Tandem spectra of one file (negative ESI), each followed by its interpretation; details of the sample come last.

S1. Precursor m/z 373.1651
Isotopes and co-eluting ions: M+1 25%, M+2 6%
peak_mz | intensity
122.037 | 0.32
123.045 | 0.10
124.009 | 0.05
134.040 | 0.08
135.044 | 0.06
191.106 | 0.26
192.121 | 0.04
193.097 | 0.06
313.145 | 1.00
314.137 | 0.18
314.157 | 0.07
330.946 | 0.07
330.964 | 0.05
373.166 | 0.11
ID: Ion formula C21H25O6-; adduct and structure open. Estimated probability 0.98. It comes off at 0.5 min. CE 20.
Peak assignments: m/z 123.045 C7H7O2- | m/z 135.044 C8H7O2- | m/z 191.106 C12H15O2- | m/z 313.145 C19H21O4- | m/z 373.166 C21H25O6- (precursor)

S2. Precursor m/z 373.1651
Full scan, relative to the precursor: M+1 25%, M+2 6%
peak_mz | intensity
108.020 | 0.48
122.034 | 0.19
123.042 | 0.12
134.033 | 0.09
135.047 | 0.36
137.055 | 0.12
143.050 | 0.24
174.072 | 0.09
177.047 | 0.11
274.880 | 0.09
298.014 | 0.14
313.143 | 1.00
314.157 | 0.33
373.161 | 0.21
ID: Ion formula C21H25O6-; adduct and structure open. Estimated probability 0.94. It comes off at 0.5 min. CE 20.
Peak assignments: m/z 135.047 C8H7O2- | m/z 143.050 C10H7O- | m/z 313.143 C19H21O4-

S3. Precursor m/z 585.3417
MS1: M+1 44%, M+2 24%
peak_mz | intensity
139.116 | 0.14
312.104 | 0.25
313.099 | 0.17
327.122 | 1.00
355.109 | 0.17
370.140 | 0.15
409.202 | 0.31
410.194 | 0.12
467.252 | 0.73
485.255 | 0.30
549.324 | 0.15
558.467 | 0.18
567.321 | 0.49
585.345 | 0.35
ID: Not annotated. It comes off at 0.5 min. CE 20.

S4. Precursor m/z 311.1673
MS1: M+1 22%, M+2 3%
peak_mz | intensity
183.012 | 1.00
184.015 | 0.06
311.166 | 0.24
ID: Likely formula C17H28O3S ([M-H]-, ion C17H27O3S-). Likely class: Benzene and substituted derivatives. Estimated probability 0.99. It comes off at 1.3 min. CE 20.
Ranked candidates for C17H28O3S [M-H]-: 4-undecan-3-ylbenzenesulfonic acid, CCCCCCCCC(CC)c1ccc(S(=O)(=O)O)cc1, p=0.05 | 4-undecan-6-ylbenzenesulfonic acid, CCCCCC(CCCCC)c1ccc(S(=O)(=O)O)cc1, p=0.05 | C11-LAS, CCCCCCC(CCCC)c1ccc(S(=O)(=O)O)cc1, p=0.04 | 4-undecan-4-ylbenzenesulfonic acid, CCCCCCCC(CCC)c1ccc(S(=O)(=O)O)cc1 (in silico), p=0.03 | none of these, p=0.83
Peak assignments: m/z 183.012 C8H7O3S- | m/z 311.166 C17H27O3S- (precursor)

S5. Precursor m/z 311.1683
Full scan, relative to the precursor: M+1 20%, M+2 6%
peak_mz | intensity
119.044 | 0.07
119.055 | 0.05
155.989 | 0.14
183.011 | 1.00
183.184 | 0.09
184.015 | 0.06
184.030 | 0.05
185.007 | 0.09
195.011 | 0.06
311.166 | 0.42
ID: Likely formula C17H28O3S ([M-H]-, ion C17H27O3S-). Likely class: Benzene and substituted derivatives. Estimated probability 0.97. It comes off at 1.3 min. CE 20.
Ranked candidates for C17H28O3S [M-H]-: 4-undecylbenzenesulfonic acid, CCCCCCCCCCCc1ccc(S(=O)(=O)O)cc1, p=0.29 | C11-LAS, CCCCCCC(CCCC)c1ccc(S(=O)(=O)O)cc1, p=0.04 | none of these, p=0.67
Peak assignments: m/z 119.055 C5H11OS- | m/z 183.011 C8H7O3S- | m/z 311.166 C17H27O3S- (precursor)

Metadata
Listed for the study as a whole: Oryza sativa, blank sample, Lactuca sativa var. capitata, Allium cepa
Mass spectrometer: Waters Xevo G2 Q-Tof
Sample metadata: tissue: rhizome; organism: Zingiber officinale
Data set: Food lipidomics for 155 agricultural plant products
